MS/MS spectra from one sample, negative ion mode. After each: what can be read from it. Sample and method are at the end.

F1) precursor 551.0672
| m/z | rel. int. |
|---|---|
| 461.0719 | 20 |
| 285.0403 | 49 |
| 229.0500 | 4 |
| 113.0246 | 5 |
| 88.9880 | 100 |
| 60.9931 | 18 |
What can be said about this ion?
Formula C23H20O16 ([M-H]-), rings plus double bonds: 14. No structure assigned. Collision energy 27.5.
Assigned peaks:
  60.9931: CHO3-
  88.9880: C2HO4-
  113.0246: C5H5O3-
  285.0403: C15H9O6-
  461.0719: C21H17O12- loss of C2H2O4

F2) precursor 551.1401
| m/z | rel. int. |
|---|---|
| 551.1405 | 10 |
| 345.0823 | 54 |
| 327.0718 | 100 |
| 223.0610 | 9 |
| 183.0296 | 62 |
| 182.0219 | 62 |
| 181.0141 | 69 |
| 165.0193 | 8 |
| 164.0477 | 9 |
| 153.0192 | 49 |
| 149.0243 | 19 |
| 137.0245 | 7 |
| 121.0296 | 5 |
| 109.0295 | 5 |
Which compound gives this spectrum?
Likely formula C25H28O14 ([M-H]-, ion C25H27O14-). Estimated probability 1.00. Collision energy 27.5.
Assigned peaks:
  109.0295: C6H5O2-
  121.0296: C7H5O2-
  137.0245: C7H5O3-
  149.0243: C8H5O3-
  153.0192: C7H5O4-
  165.0193: C8H5O4-
  181.0141: C8H5O5-
  182.0219: C8H6O5-•
  183.0296: C8H7O5-
  223.0610: C11H11O5-
  327.0718: C14H15O9-
  345.0823: C14H17O10-
  551.1405: precursor

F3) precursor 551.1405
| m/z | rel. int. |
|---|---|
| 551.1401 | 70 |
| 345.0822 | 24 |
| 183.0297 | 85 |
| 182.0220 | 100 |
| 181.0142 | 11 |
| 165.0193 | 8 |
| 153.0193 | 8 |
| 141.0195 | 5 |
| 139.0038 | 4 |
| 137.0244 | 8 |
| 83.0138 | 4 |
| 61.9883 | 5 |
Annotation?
Likely formula C25H28O14 ([M-H]-, ion C25H27O14-). Estimated probability 0.98. Collision energy 27.5.
Assigned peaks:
  83.0138: C4H3O2-
  137.0244: C7H5O3-
  141.0195: C6H5O4-
  153.0193: C7H5O4-
  165.0193: C8H5O4-
  181.0142: C8H5O5-
  182.0220: C8H6O5-•
  183.0297: C8H7O5-
  345.0822: C14H17O10-
  551.1401: precursor

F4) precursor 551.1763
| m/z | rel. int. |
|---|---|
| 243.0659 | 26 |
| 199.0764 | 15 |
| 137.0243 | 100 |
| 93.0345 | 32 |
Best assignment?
Likely formula C26H32O13 ([M-H]-, ion C26H31O13-). Estimated probability 0.96. Collision energy 27.5.
Assigned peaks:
  93.0345: C6H5O-
  137.0243: C7H5O3-
  199.0764: C13H11O2-
  243.0659: C14H11O4-

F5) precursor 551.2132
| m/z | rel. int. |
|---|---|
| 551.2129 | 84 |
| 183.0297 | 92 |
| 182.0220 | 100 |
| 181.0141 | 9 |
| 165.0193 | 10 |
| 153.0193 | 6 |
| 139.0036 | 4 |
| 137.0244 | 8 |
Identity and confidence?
Composition C27H35O12-; not identified further. Estimated probability 0.90. Collision energy 27.5.
Assigned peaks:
  137.0244: C7H5O3-
  153.0193: C7H5O4-
  165.0193: C8H5O4-
  181.0141: C8H5O5-
  182.0220: C8H6O5-•
  183.0297: C8H7O5-
  551.2129: precursor

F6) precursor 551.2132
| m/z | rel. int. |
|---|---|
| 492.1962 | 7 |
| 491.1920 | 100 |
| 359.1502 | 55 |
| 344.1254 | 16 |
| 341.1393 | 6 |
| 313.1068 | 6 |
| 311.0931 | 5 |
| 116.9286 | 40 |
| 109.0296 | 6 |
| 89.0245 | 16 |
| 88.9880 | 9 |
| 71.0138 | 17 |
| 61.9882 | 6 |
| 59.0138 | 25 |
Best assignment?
Composition C27H35O12-; not identified further. Estimated probability 1.00. Collision energy 27.5.
Assigned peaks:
  59.0138: C2H3O2-
  71.0138: C3H3O2-
  88.9880: C2HO4-
  89.0245: C3H5O3-
  109.0296: C6H5O2-
  311.0931: C18H15O5-
  341.1393: C20H21O5-
  359.1502: C20H23O6-
  491.1920: C25H31O10- loss of C2H4O2

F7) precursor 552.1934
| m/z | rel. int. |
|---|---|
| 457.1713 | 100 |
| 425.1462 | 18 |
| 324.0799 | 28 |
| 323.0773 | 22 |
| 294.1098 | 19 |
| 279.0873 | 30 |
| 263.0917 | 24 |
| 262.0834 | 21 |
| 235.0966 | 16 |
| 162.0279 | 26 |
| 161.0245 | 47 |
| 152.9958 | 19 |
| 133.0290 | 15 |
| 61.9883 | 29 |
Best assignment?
Not annotated. Collision energy 27.5.

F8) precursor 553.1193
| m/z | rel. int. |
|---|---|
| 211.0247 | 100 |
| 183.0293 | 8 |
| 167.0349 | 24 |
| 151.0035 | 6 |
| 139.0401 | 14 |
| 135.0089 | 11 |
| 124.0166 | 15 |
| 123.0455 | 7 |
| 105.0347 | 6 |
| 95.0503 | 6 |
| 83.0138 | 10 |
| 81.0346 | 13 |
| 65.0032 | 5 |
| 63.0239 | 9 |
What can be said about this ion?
Likely formula C24H26O15 ([M-H]-, ion C24H25O15-). Estimated probability 0.91. Collision energy 27.5.
Assigned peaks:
  63.0239: C5H3-
  65.0032: C4HO-
  81.0346: C5H5O-
  83.0138: C4H3O2-
  95.0503: C6H7O-
  105.0347: C7H5O-
  123.0455: C7H7O2-
  124.0166: C6H4O3-•
  139.0401: C7H7O3-
  167.0349: C8H7O4-
  183.0293: C8H7O5-
  211.0247: C9H7O6-

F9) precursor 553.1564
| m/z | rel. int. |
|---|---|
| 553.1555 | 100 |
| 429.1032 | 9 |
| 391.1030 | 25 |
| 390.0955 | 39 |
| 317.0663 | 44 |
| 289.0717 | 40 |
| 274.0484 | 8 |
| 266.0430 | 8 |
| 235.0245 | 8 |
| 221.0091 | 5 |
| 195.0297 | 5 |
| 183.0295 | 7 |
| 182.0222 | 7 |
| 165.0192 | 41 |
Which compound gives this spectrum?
Likely formula C25H30O14 ([M-H]-, ion C25H29O14-). Estimated probability 0.99. Collision energy 27.5.
Assigned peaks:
  165.0192: C8H5O4-
  182.0222: C8H6O5-•
  183.0295: C8H7O5-
  195.0297: C9H7O5-
  235.0245: C11H7O6-
  266.0430: C12H10O7-•
  274.0484: C14H10O6-•
  289.0717: C15H13O6-
  317.0663: C16H13O7-
  390.0955: C19H18O9-•
  391.1030: C19H19O9-
  429.1032: C18H21O12-
  553.1555: precursor

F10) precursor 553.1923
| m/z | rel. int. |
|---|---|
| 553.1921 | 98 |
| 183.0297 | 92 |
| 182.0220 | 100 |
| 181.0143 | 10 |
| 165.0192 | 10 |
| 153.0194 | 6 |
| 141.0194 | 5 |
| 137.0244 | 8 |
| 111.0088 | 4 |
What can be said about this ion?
Likely formula C26H34O13 ([M-H]-, ion C26H33O13-). Estimated probability 0.98. Collision energy 27.5.
Assigned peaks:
  111.0088: C5H3O3-
  137.0244: C7H5O3-
  141.0194: C6H5O4-
  153.0194: C7H5O4-
  165.0192: C8H5O4-
  181.0143: C8H5O5-
  182.0220: C8H6O5-•
  183.0297: C8H7O5-
  553.1921: precursor

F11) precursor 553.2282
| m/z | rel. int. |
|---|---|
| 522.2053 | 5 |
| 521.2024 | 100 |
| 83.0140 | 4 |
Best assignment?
Likely formula C27H38O12 ([M-H]-, ion C27H37O12-). Estimated probability 0.95. Collision energy 27.5.
Assigned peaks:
  83.0140: C4H3O2-
  521.2024: C26H33O11- loss of CH4O

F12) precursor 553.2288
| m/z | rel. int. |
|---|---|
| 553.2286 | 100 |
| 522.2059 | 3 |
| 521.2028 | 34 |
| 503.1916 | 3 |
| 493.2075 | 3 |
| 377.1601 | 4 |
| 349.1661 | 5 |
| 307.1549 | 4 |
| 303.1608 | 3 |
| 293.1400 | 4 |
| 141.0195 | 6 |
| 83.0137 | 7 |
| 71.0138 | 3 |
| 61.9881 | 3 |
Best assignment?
Composition C27H37O12-; not identified further. Estimated probability 0.98. Collision energy 27.5.
Assigned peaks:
  71.0138: C3H3O2-
  83.0137: C4H3O2-
  141.0195: C6H5O4-
  293.1400: C16H21O5-
  303.1608: C18H23O4-
  307.1549: C17H23O5-
  349.1661: C19H25O6-
  377.1601: C20H25O7-
  493.2075: C25H33O10- loss of C2H4O2
  503.1916: C26H31O10- loss of CH6O2
  521.2028: C26H33O11- loss of CH4O
  553.2286: precursor

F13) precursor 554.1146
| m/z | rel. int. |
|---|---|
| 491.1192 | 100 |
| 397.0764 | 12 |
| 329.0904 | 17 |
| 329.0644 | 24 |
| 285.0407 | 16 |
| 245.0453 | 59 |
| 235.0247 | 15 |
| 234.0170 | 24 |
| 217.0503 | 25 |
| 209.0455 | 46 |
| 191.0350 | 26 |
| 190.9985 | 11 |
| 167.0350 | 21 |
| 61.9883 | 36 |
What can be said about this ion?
Unknown. Collision energy 27.5.

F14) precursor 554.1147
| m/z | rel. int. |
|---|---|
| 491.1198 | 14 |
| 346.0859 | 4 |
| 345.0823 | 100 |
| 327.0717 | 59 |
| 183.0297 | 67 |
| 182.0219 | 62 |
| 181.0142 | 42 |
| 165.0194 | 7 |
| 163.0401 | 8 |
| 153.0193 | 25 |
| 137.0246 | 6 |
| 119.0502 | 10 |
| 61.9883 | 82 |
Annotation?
Precursor ion composition C23H24NO15-; no structure assigned. Collision energy 27.5.
Assigned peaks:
  119.0502: C8H7O-
  137.0246: C7H5O3-
  153.0193: C7H5O4-
  163.0401: C9H7O3-
  165.0194: C8H5O4-
  181.0142: C8H5O5-
  182.0219: C8H6O5-•
  183.0297: C8H7O5-
  327.0717: C14H15O9-
  345.0823: C14H17O10-

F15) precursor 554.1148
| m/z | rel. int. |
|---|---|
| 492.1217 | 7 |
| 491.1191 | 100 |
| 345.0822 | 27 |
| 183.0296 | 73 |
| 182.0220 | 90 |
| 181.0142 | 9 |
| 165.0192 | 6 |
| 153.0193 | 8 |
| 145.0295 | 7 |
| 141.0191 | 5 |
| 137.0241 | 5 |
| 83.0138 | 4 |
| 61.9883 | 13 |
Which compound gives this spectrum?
Precursor ion composition C23H24NO15-; no structure assigned. Collision energy 27.5.
Assigned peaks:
  83.0138: C4H3O2-
  137.0241: C7H5O3-
  141.0191: C6H5O4-
  145.0295: C9H5O2-
  153.0193: C7H5O4-
  165.0192: C8H5O4-
  181.0142: C8H5O5-
  182.0220: C8H6O5-•
  183.0296: C8H7O5-
  345.0822: C14H17O10-

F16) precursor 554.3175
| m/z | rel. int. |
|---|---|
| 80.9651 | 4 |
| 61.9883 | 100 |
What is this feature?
Unassigned. Collision energy 27.5.

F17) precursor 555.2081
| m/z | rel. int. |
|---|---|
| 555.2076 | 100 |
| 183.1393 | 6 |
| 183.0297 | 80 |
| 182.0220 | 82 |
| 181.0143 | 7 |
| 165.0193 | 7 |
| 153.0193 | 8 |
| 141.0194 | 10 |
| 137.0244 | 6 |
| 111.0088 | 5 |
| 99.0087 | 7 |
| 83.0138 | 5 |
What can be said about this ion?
Composition C26H35O13-; not identified further. Estimated probability 0.90. Collision energy 27.5.
Assigned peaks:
  83.0138: C4H3O2-
  99.0087: C4H3O3-
  111.0088: C5H3O3-
  137.0244: C7H5O3-
  141.0194: C6H5O4-
  153.0193: C7H5O4-
  165.0193: C8H5O4-
  181.0143: C8H5O5-
  182.0220: C8H6O5-•
  183.0297: C8H7O5-
  183.1393: C11H19O2-
  555.2076: precursor

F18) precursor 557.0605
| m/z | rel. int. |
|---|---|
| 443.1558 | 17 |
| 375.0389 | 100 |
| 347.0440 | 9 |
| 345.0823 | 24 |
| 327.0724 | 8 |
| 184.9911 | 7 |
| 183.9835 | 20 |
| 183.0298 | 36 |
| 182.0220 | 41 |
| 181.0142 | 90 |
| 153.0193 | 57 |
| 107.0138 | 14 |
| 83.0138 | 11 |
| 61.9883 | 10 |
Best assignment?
Ion formula probably C22H21O15S-. Estimated probability 0.82. Collision energy 27.5.
Assigned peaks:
  83.0138: C4H3O2-
  153.0193: C7H5O4-
  181.0142: C8H5O5-
  182.0220: C8H6O5-•
  183.0298: C8H7O5-
  183.9835: C7H4O4S-•
  184.9911: C7H5O4S-
  327.0724: C14H15O9-
  347.0440: C13H15O9S-
  375.0389: C14H15O10S-

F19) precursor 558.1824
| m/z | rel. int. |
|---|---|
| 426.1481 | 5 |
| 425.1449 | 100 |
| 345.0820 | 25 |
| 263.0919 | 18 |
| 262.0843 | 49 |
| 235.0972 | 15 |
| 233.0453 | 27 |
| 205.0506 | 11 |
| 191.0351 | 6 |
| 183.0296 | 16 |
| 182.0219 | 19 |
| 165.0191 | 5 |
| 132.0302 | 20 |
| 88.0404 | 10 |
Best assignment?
Ion C24H32NO14-; neutral C24H33NO14, RDBE 9; structure open. Collision energy 27.5.
Assigned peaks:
  88.0404: C3H6NO2-
  132.0302: C4H6NO4-
  165.0191: C8H5O4-
  182.0219: C8H6O5-•
  183.0296: C8H7O5-
  191.0351: C10H7O4-
  205.0506: C11H9O4-
  233.0453: C12H9O5-
  235.0972: C13H15O4-
  262.0843: C14H14O5-•
  263.0919: C14H15O5-
  345.0820: C14H17O10-
  425.1449: C20H25O10-

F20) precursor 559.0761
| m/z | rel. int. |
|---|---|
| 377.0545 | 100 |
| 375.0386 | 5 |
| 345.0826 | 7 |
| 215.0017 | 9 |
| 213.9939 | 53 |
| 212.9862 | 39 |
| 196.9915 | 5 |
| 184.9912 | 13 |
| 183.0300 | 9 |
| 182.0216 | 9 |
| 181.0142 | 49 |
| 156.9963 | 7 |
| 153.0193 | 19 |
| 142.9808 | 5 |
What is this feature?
Ion formula probably C22H23O15S-. Estimated probability 0.80. Collision energy 27.5.
Assigned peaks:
  142.9808: C5H3O3S-
  153.0193: C7H5O4-
  156.9963: C6H5O3S-
  181.0142: C8H5O5-
  183.0300: C8H7O5-
  184.9912: C7H5O4S-
  196.9915: C8H5O4S-
  212.9862: C8H5O5S-
  213.9939: C8H6O5S-•
  215.0017: C8H7O5S-
  345.0826: C14H17O10-
  375.0386: C14H15O10S-
  377.0545: C14H17O10S-

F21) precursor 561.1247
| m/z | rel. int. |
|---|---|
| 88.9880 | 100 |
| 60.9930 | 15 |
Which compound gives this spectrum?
Ion formula probably C26H25O14-. Estimated probability 0.78. Collision energy 27.5.
Assigned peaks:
  60.9930: CHO3-
  88.9880: C2HO4-

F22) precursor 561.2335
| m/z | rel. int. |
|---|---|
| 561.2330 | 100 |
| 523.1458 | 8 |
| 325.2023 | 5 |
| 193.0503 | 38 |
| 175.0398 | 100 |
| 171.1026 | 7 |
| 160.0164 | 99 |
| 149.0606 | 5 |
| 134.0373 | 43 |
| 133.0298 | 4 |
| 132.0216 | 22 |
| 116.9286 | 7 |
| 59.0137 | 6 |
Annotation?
Likely formula C29H38O11 ([M-H]-, ion C29H37O11-). Estimated probability 0.95. Collision energy 27.5.
Assigned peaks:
  59.0137: C2H3O2-
  133.0298: C8H5O2-
  134.0373: C8H6O2-•
  149.0606: C9H9O2-
  171.1026: C9H15O3-
  175.0398: C10H7O3-
  193.0503: C10H9O4-
  325.2023: C18H29O5-
  561.2330: precursor

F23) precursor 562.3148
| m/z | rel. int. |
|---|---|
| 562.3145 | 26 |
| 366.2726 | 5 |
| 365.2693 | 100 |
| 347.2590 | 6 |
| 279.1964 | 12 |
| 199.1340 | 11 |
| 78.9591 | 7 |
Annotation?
Likely formula C27H50NO9P ([M-H]-, ion C27H49NO9P-). Class: Glycerophospholipids. Estimated probability 0.97. Collision energy 27.5.
Assigned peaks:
  78.9591: O3P-
  199.1340: C11H19O3-
  279.1964: C17H27O3-
  347.2590: C22H35O3-
  365.2693: C22H37O4-
  562.3145: precursor

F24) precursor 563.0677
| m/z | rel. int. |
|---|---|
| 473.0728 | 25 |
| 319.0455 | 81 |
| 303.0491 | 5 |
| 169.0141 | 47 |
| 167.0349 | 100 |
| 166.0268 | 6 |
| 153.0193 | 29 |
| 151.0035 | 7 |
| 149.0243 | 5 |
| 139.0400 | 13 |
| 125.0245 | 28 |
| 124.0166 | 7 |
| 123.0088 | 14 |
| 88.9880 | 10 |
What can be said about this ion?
Likely formula C24H20O16 ([M-H]-, ion C24H19O16-). Estimated probability 0.75. Collision energy 27.5.
Assigned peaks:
  88.9880: C2HO4-
  125.0245: C6H5O3-
  139.0400: C7H7O3-
  149.0243: C8H5O3-
  153.0193: C7H5O4-
  167.0349: C8H7O4-
  169.0141: C7H5O5-
  319.0455: C15H11O8-
  473.0728: C22H17O12- loss of C2H2O4

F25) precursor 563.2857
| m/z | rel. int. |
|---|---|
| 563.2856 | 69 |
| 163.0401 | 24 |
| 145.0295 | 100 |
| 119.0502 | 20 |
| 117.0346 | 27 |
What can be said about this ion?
Likely formula C30H44O10 ([M-H]-, ion C30H43O10-). Class: Prenol lipids. Estimated probability 0.98. Collision energy 27.5.
Assigned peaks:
  117.0346: C8H5O-
  119.0502: C8H7O-
  145.0295: C9H5O2-
  163.0401: C9H7O3-
  563.2856: precursor

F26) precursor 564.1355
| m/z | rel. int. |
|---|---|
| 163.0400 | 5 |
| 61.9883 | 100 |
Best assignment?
Formula only (level 4): ion C25H26NO14-; adduct uncertain. Collision energy 27.5.
Assigned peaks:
  163.0400: C9H7O3-

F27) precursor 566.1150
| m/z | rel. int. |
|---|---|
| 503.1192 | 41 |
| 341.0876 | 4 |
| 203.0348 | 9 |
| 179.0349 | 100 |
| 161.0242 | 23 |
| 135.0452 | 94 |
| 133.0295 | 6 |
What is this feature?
Ion C24H24NO15-; neutral C24H25NO15, RDBE 13; structure open. Collision energy 27.5.
Assigned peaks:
  133.0295: C8H5O2-
  135.0452: C8H7O2-
  161.0242: C9H5O3-
  179.0349: C9H7O4-
  203.0348: C11H7O4-
  341.0876: C15H17O9-

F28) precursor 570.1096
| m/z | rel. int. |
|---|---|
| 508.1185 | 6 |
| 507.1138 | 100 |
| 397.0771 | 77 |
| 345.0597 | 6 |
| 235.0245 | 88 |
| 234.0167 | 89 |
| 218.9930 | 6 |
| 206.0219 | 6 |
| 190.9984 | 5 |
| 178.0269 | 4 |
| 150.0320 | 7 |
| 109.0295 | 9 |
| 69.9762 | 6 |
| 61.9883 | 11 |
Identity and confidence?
No annotation. Collision energy 27.5.

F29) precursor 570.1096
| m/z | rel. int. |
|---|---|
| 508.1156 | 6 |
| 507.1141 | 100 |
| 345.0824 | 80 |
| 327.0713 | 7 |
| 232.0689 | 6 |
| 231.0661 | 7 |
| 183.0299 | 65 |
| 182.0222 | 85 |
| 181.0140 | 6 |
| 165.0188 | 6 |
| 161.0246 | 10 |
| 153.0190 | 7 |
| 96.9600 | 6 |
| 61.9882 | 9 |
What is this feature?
No annotation. Collision energy 27.5.

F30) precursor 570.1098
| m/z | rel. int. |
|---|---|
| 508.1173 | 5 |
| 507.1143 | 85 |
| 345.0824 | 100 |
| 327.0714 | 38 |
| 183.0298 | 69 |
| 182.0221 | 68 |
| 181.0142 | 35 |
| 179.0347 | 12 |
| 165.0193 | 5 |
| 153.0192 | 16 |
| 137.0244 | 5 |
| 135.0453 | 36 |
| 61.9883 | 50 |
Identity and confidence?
Precursor ion composition C23H24NO16-; no structure assigned. Collision energy 27.5.
Assigned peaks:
  135.0453: C8H7O2-
  137.0244: C7H5O3-
  153.0192: C7H5O4-
  165.0193: C8H5O4-
  179.0347: C9H7O4-
  181.0142: C8H5O5-
  182.0221: C8H6O5-•
  183.0298: C8H7O5-
  327.0714: C14H15O9-
  345.0824: C14H17O10-

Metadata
Study organism: Pleuropterus multiflorus
Instrument: Q Exactive
Data set: Reference metabolome of Pleuropterus multiflorus, several tissues, redundant spectra removed
